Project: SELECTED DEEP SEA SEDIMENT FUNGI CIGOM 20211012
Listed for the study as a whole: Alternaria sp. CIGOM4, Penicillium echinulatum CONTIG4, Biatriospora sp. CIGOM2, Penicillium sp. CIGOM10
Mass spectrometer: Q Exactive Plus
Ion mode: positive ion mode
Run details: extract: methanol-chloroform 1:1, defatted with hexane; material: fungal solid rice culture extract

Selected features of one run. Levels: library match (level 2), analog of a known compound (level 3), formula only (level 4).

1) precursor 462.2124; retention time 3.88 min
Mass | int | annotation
74.060 | 44 | C3H8NO+
100.039 | 46 | C4H6NO2+
102.055 | 57 | C4H8NO2+
144.066 | 44 | C6H10NO3+
152.034 | 70 | C7H6NO3+
159.117 | 47 | 
161.132 | 52 | 
173.133 | 56 | C13H17+
177.127 | 50 | C12H17O+
188.055 | 100 | C7H10NO5+
241.159 | 43 | C17H21O+
255.138 | 42 | C17H19O2+
257.154 | 81 | C17H21O2+
325.145 | 42 | C23H19NO+•
What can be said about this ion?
The ion is C24H32NO8+.

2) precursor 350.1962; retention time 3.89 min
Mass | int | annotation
100.039 | 26 | C4H6NO2+
105.070 | 32 | C8H9+
126.055 | 30 | C6H8NO2+
133.101 | 19 | C10H13+
144.066 | 34 | C6H10NO3+
152.034 | 50 | C7H6NO3+
161.133 | 73 | 
163.148 | 100 | C12H19+
179.143 | 27 | C12H19O+
188.055 | 95 | C7H10NO5+
189.127 | 33 | C13H17O+
304.190 | 34 | C18H26NO3+
332.186 | 29 | C19H26NO4+
350.198 | 30 | C19H28NO5+ precursor
Annotation?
Likely formula C19H27NO5 ([M+H]+, ion C19H28NO5+).

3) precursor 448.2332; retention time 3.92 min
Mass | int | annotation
102.055 | 27 | C4H8NO2+
105.070 | 31 | C8H9+
144.066 | 37 | C6H10NO3+
152.034 | 76 | C7H6NO3+
159.117 | 27 | 
161.133 | 38 | 
173.133 | 34 | C13H17+
188.055 | 100 | C7H10NO5+
225.164 | 31 | C17H21+
241.158 | 38 | C17H21O+
243.174 | 32 | C17H23O+
386.193 | 26 | 
404.207 | 33 | C22H30NO6+
448.232 | 47 | C24H34NO7+ precursor
What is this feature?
Likely formula C24H33NO7 ([M+H]+, ion C24H34NO7+).

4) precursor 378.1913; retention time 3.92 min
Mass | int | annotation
105.070 | 23 | C8H9+
112.039 | 26 | C5H6NO2+
138.055 | 40 | C7H8NO2+
149.133 | 27 | C11H17+
156.065 | 41 | C7H10NO3+
161.132 | 60 | 
173.132 | 50 | C13H17+
188.055 | 29 | C7H10NO5+
270.149 | 59 | C17H20NO2+
296.164 | 56 | C19H22NO2+
314.175 | 100 | C19H24NO3+
315.178 | 28 | 
316.154 | 34 | C18H22NO4+
360.180 | 25 | C20H26NO5+
Which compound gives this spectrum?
Likely formula C20H27NO6 ([M+H]+, ion C20H28NO6+).

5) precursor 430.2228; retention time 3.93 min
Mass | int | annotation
84.045 | 32 | C4H6NO+
102.055 | 26 | C4H8NO2+
105.070 | 26 | C8H9+
152.034 | 83 | C7H6NO3+
159.117 | 29 | 
161.133 | 29 | 
164.070 | 31 | C9H10NO2+
170.045 | 31 | C7H8NO4+
173.133 | 32 | C13H17+
188.055 | 100 | C7H10NO5+
225.164 | 49 | C17H21+
227.179 | 30 | C17H23+
241.158 | 35 | C17H21O+
243.174 | 73 | C17H23O+
Annotation?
Likely formula C24H31NO6 ([M+H]+, ion C24H32NO6+).

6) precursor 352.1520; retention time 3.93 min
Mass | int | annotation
101.060 | 9 | C5H9O2+
107.085 | 2 | C8H11+
133.101 | 2 | C10H13+
144.066 | 2 | C6H10NO3+
147.117 | 2 | C11H15+
152.034 | 2 | C7H6NO3+
161.132 | 3 | 
163.148 | 4 | C12H19+
188.055 | 4 | 
189.128 | 2 | C13H17O+
192.027 | 5 | C7H7NNaO4+
201.126 | 2 | C12H18NaO+
350.199 | 2 | 
352.152 | 100 | C19H23NNaO4+ precursor
Annotation?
Likely formula C19H23NO4 ([M+Na]+, ion C19H23NNaO4+).

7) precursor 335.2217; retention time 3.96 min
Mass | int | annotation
83.049 | 24 | C5H7O+
86.097 | 29 | 
121.101 | 22 | C9H13+
133.101 | 35 | C10H13+
179.106 | 23 | C11H15O2+
199.149 | 35 | C15H19+
237.164 | 22 | C18H21+
239.179 | 27 | C18H23+
257.190 | 57 | C18H25O+
271.205 | 25 | C19H27O+
281.190 | 29 | C20H25O+
299.201 | 100 | C20H27O2+
300.204 | 24 | 
317.211 | 73 | C20H29O3+
Identity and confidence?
The ion is best explained as C20H31O4+.

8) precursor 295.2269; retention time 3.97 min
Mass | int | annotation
67.054 | 56 | C5H7+
71.086 | 63 | C5H11+
81.070 | 55 | C6H9+
83.086 | 41 | C6H11+
95.086 | 47 | C7H11+
97.101 | 42 | C7H13+
99.080 | 77 | C6H11O+
107.085 | 41 | C8H11+
109.101 | 43 | C8H13+
111.080 | 45 | C7H11O+
125.096 | 47 | C8H13O+
147.117 | 40 | C11H15+
151.112 | 56 | C10H15O+
277.216 | 100 | C18H29O2+
What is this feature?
The ion is C18H31O3+.

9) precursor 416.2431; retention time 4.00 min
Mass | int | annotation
84.044 | 21 | C4H6NO+
102.055 | 23 | C4H8NO2+
105.070 | 17 | C8H9+
126.019 | 16 | C5H4NO3+
152.034 | 79 | C7H6NO3+
159.117 | 21 | 
161.132 | 18 | 
170.045 | 23 | C7H8NO4+
173.133 | 25 | C13H17+
188.055 | 100 | C7H10NO5+
201.164 | 16 | C15H21+
227.179 | 22 | C17H23+
229.195 | 32 | C17H25+
354.168 | 22 | 
Which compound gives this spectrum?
Likely formula C24H33NO5 ([M+H]+, ion C24H34NO5+).

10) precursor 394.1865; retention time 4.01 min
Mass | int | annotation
100.039 | 46 | C4H6NO2+
105.070 | 16 | C8H9+
126.019 | 24 | C5H4NO3+
144.029 | 16 | C5H6NO4+
144.066 | 24 | C6H10NO3+
152.034 | 40 | C7H6NO3+
161.133 | 34 | 
170.045 | 24 | C7H8NO4+
188.055 | 100 | C7H10NO5+
286.144 | 17 | C17H20NO3+
332.149 | 84 | C18H22NO5+
333.151 | 16 | 
352.152 | 22 | C18H24O7+•
376.176 | 22 | C20H26NO6+
Which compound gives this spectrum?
Likely formula C20H27NO7 ([M+H]+, ion C20H28NO7+).

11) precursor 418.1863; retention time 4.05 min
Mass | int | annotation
105.070 | 10 | C8H9+
152.034 | 100 | C7H6NO3+
161.133 | 10 | 
173.133 | 10 | C13H17+
177.127 | 30 | C12H17O+
188.055 | 25 | C7H10NO5+
196.060 | 33 | C9H10NO4+
229.122 | 23 | C15H17O2+
231.138 | 10 | C15H19O2+
286.144 | 30 | C17H20NO3+
317.139 | 12 | C18H21O5+
328.155 | 17 | C19H22NO4+
356.148 | 14 | 
400.174 | 15 | 
What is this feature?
Likely formula C22H27NO7 ([M+H]+, ion C22H28NO7+).

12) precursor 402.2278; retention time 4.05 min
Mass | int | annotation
84.044 | 21 | C4H6NO+
102.055 | 21 | C4H8NO2+
144.066 | 16 | C6H10NO3+
152.034 | 68 | C7H6NO3+
159.117 | 30 | 
170.045 | 23 | C7H8NO4+
188.055 | 100 | C7H10NO5+
199.148 | 15 | C15H19+
210.112 | 14 | C11H16NO3+
213.127 | 21 | C15H17O+
213.163 | 19 | C16H21+
215.179 | 22 | C16H23+
312.158 | 14 | 
322.180 | 15 | C21H24NO2+
What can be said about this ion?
The ion is C23H32NO5+.

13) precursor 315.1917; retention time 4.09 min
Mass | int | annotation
69.070 | 5 | C5H9+
70.065 | 12 | C4H8N+
81.070 | 4 | C6H9+
86.097 | 16 | C5H12N+
102.055 | 8 | C4H8NO2+
129.091 | 5 | C7H13O2+
130.086 | 100 | C6H12NO2+
131.090 | 6 | 
138.055 | 4 | 
142.086 | 15 | C7H12NO2+
146.118 | 12 | C7H16NO2+
158.118 | 39 | C8H16NO2+
159.119 | 4 | 
270.149 | 3 | 
Best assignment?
Best ion formula, uncertain: C15H27N2O5+. Likely class: Carboxylic acids and derivatives.

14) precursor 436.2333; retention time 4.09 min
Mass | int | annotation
152.034 | 45 | C7H6NO3+
161.133 | 28 | 
170.045 | 17 | C7H8NO4+
188.055 | 100 | C7H10NO5+
199.148 | 30 | C15H19+
215.144 | 17 | C15H19O+
217.159 | 40 | C15H21O+
324.159 | 17 | C20H22NO3+
347.186 | 39 | C20H27O5+
374.196 | 37 | C21H28NO5+
404.207 | 90 | C22H30NO6+
405.212 | 22 | 
418.223 | 87 | C23H32NO6+
419.226 | 24 | 
What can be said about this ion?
Likely formula C23H33NO7 ([M+H]+, ion C23H34NO7+).

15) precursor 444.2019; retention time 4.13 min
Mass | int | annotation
123.080 | 39 | C8H11O+
152.034 | 34 | C7H6NO3+
188.055 | 34 | C7H10NO5+
215.143 | 27 | C15H19O+
217.122 | 27 | C14H17O2+
257.154 | 49 | C17H21O2+
273.149 | 52 | C17H21O3+
275.164 | 100 | C17H23O3+
312.159 | 78 | C19H22NO3+
354.170 | 73 | C21H24NO4+
382.163 | 39 | 
400.174 | 48 | 
426.189 | 30 | 
444.199 | 28 | C24H30NO7+ precursor
Annotation?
Best ion formula, uncertain: C24H30NO7+. Likely class: Benzene and substituted derivatives.

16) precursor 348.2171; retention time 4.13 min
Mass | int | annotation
95.086 | 49 | C7H11+
142.086 | 90 | 
187.112 | 17 | C13H15O+
189.128 | 18 | C13H17O+
197.133 | 25 | C15H17+
205.122 | 19 | C13H17O2+
267.174 | 40 | C19H23O+
269.189 | 21 | C19H25O+
285.185 | 53 | C19H25O2+
287.200 | 100 | C19H27O2+
288.204 | 19 | 
304.155 | 15 | C17H22NO4+
313.180 | 16 | C20H25O3+
331.190 | 29 | C20H27O4+
What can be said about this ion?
The ion is C20H30NO4+.

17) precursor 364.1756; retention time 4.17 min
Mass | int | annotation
84.045 | 13 | C4H6NO+
102.055 | 15 | C4H8NO2+
126.019 | 15 | C5H4NO3+
149.133 | 17 | C11H17+
152.034 | 59 | C7H6NO3+
170.045 | 18 | C7H8NO4+
177.127 | 78 | C12H17O+
188.055 | 100 | C7H10NO5+
203.106 | 11 | C13H15O2+
274.144 | 30 | C16H20NO3+
301.181 | 19 | 
302.138 | 13 | C17H20NO4+
318.170 | 20 | C18H24NO4+
320.149 | 10 | C17H22NO5+
Identity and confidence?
Likely formula C19H25NO6 ([M+H]+, ion C19H26NO6+).

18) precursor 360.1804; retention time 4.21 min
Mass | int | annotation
105.070 | 15 | C8H9+
138.055 | 15 | C7H8NO2+
152.034 | 36 | C7H6NO3+
161.133 | 28 | 
163.148 | 39 | C12H19+
170.045 | 20 | C7H8NO4+
173.133 | 100 | C13H17+
188.055 | 59 | C7H10NO5+
200.055 | 20 | C8H10NO5+
270.149 | 33 | C17H20NO2+
296.165 | 25 | C19H22NO2+
314.175 | 50 | C19H24NO3+
332.185 | 18 | C19H26NO4+
360.178 | 21 | C20H26NO5+ precursor
What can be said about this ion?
The ion is C20H26NO5+.

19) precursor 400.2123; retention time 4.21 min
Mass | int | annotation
105.070 | 28 | C8H9+
147.117 | 91 | C11H15+
152.034 | 75 | C7H6NO3+
159.117 | 28 | 
162.055 | 36 | C9H8NO2+
164.071 | 76 | C9H10NO2+
170.045 | 54 | C7H8NO4+
188.056 | 100 | C7H10NO5+
190.086 | 62 | C11H12NO2+
208.097 | 50 | C11H14NO3+
213.164 | 31 | C16H21+
268.169 | 70 | C18H22NO+
282.185 | 32 | C19H24NO+
310.180 | 84 | C20H24NO2+
What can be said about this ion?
Likely formula C23H29NO5 ([M+H]+, ion C23H30NO5+).

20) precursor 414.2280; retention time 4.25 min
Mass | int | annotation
84.044 | 22 | C4H6NO+
142.086 | 24 | C7H12NO2+
152.034 | 63 | C7H6NO3+
159.117 | 19 | 
166.086 | 23 | C9H12NO2+
170.045 | 26 | C7H8NO4+
173.133 | 47 | C13H17+
188.055 | 100 | C7H10NO5+
201.164 | 25 | C15H21+
210.113 | 40 | C11H16NO3+
225.164 | 20 | C17H21+
227.179 | 30 | C17H23+
229.195 | 28 | C17H25+
370.239 | 22 | C23H32NO3+
Which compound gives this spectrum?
Likely formula C24H31NO5 ([M+H]+, ion C24H32NO5+).

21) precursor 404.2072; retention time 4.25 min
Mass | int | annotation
126.055 | 45 | C6H8NO2+
144.066 | 39 | C6H10NO3+
152.034 | 58 | C7H6NO3+
170.045 | 52 | C7H8NO4+
173.132 | 37 | C13H17+
188.055 | 91 | C7H10NO5+
197.132 | 29 | C15H17+
199.148 | 29 | C15H19+
215.143 | 29 | C15H19O+
296.164 | 34 | C19H22NO2+
314.175 | 33 | C19H24NO3+
340.191 | 30 | C21H26NO3+
360.182 | 39 | C20H26NO5+
404.207 | 100 | C22H30NO6+ precursor
Which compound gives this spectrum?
Likely formula C22H29NO6 ([M+H]+, ion C22H30NO6+).

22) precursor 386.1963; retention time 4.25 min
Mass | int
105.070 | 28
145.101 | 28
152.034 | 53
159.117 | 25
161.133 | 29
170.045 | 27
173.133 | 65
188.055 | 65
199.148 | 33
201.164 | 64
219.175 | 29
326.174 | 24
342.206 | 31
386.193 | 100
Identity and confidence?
No confident match or formula.

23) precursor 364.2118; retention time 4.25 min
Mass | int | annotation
105.070 | 27 | C8H9+
152.034 | 32 | C7H6NO3+
161.132 | 38 | 
163.148 | 33 | C12H19+
177.127 | 32 | C12H17O+
188.055 | 56 | C7H10NO5+
241.159 | 28 | C17H21O+
243.138 | 23 | C16H19O2+
265.159 | 55 | C19H21O+
269.154 | 53 | C18H21O2+
283.169 | 100 | C19H23O2+
284.173 | 23 | 
287.163 | 23 | C18H23O3+
311.164 | 43 | C20H23O3+
What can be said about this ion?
The ion is C20H30NO5+.

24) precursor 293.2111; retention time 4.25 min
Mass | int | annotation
71.086 | 17 | C5H11+
81.070 | 23 | C6H9+
83.086 | 18 | C6H11+
93.070 | 17 | C7H9+
95.049 | 62 | C6H7O+
95.086 | 23 | C7H11+
99.081 | 21 | C6H11O+
107.086 | 16 | C8H11+
149.096 | 20 | C10H13O+
151.112 | 51 | C10H15O+
163.112 | 38 | C11H15O+
223.133 | 33 | C13H19O3+
275.201 | 33 | C18H27O2+
293.211 | 100 | C18H29O3+ precursor
Annotation?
The ion is C18H29O3+.

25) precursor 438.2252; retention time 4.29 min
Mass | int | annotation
192.027 | 1 | 
210.037 | 11 | C7H9NNaO5+
269.187 | 2 | C17H26NaO+
394.199 | 35 | C22H29NNaO4+
395.203 | 8 | 
396.203 | 1 | 
420.211 | 1 | 
436.244 | 1 | 
438.225 | 100 | C24H33NNaO5+ precursor
What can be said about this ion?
Likely formula C24H33NO5 ([M+Na]+, ion C24H33NNaO5+).

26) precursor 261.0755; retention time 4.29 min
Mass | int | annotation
177.091 | 12 | C11H13O2+
178.095 | 1 | 
187.075 | 3 | C12H11O2+
191.071 | 1 | 
205.086 | 25 | C12H13O3+
206.089 | 3 | 
215.070 | 3 | C13H11O3+
217.086 | 1 | C13H13O3+
219.065 | 6 | C12H11O4+
233.081 | 5 | C13H13O4+
234.084 | 1 | 
243.065 | 4 | C14H11O4+
259.060 | 1 | 
261.076 | 100 | C14H13O5+ precursor
Identity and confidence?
The ion is C14H13O5+.

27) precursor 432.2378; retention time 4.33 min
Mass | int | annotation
74.060 | 57 | C3H8NO+
102.055 | 89 | C4H8NO2+
120.066 | 95 | C4H10NO3+
126.019 | 89 | C5H4NO3+
152.034 | 77 | C7H6NO3+
161.133 | 59 | 
173.133 | 95 | C13H17+
186.040 | 100 | C7H8NO5+
188.055 | 83 | C7H10NO5+
208.097 | 53 | C11H14NO3+
225.164 | 49 | C17H21+
227.179 | 79 | C17H23+
243.174 | 60 | C17H23O+
368.222 | 72 | C23H30NO3+
Annotation?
Likely formula C24H33NO6 ([M+H]+, ion C24H34NO6+).

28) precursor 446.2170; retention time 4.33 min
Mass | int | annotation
74.060 | 27 | C3H8NO+
99.044 | 100 | C5H7O2+
100.039 | 31 | C4H6NO2+
144.066 | 51 | C6H10NO3+
152.034 | 43 | C7H6NO3+
160.060 | 39 | C6H10NO4+
161.133 | 36 | 
173.133 | 32 | C13H17+
188.056 | 55 | C7H10NO5+
241.158 | 46 | C17H21O+
257.154 | 64 | C17H21O2+
259.169 | 94 | C17H23O2+
275.165 | 36 | C17H23O3+
287.164 | 40 | C18H23O3+
Best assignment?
Likely formula C24H31NO7 ([M+H]+, ion C24H32NO7+).

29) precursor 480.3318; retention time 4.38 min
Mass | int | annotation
90.055 | 100 | C3H8NO2+
159.117 | 11 | 
169.061 | 11 | 
172.097 | 24 | C8H14NO3+ from *C(C)CCC(=O)NC(C)C(=O)O
209.132 | 27 | C16H17+
213.164 | 22 | C16H21+
227.143 | 25 | C16H19O+
227.178 | 16 | 
319.242 | 52 | C24H31+
320.246 | 13 | 
337.252 | 93 | C24H33O+
338.256 | 25 | 
426.300 | 51 | C27H40NO3+
427.304 | 16 | 
Best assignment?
[M+H]+ of Ala-CA (C27H45NO6); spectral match. CC(NC(=O)CCC(C)C1CCC2C3C(O)CC4CC(O)CCC4(C)C3CC(O)C12C)C(=O)O

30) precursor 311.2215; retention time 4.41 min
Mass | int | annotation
71.086 | 70 | C5H11+
81.070 | 46 | C6H9+
83.086 | 49 | C6H11+
95.086 | 55 | C7H11+
99.081 | 100 | C6H11O+
109.101 | 54 | C8H13+
111.081 | 78 | C7H11O+
125.096 | 50 | C8H13O+
133.101 | 41 | C10H13+
139.112 | 47 | C9H15O+
151.112 | 41 | C10H15O+
163.112 | 45 | C11H15O+
275.200 | 87 | C18H27O2+
293.211 | 95 | C18H29O3+
What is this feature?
The ion is C18H31O4+.

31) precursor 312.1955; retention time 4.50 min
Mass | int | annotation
71.086 | 18 | C5H11+
81.070 | 20 | C6H9+
83.086 | 16 | C6H11+
95.086 | 17 | C7H11+
99.081 | 20 | C6H11O+
109.101 | 20 | C8H13+
111.081 | 16 | C7H11O+
227.179 | 100 | C17H23+
228.183 | 17 | 
267.174 | 40 | C19H23O+
275.201 | 15 | 
295.169 | 85 | C20H23O2+
296.172 | 19 | 
312.195 | 74 | C20H26NO2+ precursor
What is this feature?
The ion is C20H26NO2+.

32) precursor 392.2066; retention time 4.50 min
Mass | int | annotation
56.050 | 6 | C3H6N+
102.055 | 5 | C4H8NO2+
116.071 | 38 | C5H10NO2+
173.133 | 7 | C13H17+
241.122 | 8 | C16H17O2+
275.127 | 12 | C16H19O4+
312.159 | 7 | C19H22NO3+
314.175 | 14 | C19H24NO3+
330.170 | 9 | C19H24NO4+
332.186 | 18 | C19H26NO4+
372.180 | 11 | 
373.184 | 7 | 
374.196 | 100 | C21H28NO5+
375.199 | 23 | 
What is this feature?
Likely formula C21H29NO6 ([M+H]+, ion C21H30NO6+).

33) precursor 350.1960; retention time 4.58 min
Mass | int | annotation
100.039 | 43 | C4H6NO2+
126.055 | 33 | C6H8NO2+
144.066 | 49 | C6H10NO3+
161.132 | 29 | 
179.143 | 100 | C12H19O+
180.146 | 14 | 
188.055 | 7 | C7H10NO5+
260.165 | 12 | C16H22NO2+
286.180 | 15 | C18H24NO2+
288.159 | 58 | C17H22NO3+
304.190 | 23 | C18H26NO3+
306.170 | 52 | C17H24NO4+
307.173 | 10 | 
350.197 | 29 | C19H28NO5+ precursor
Annotation?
Likely formula C19H27NO5 ([M+H]+, ion C19H28NO5+).
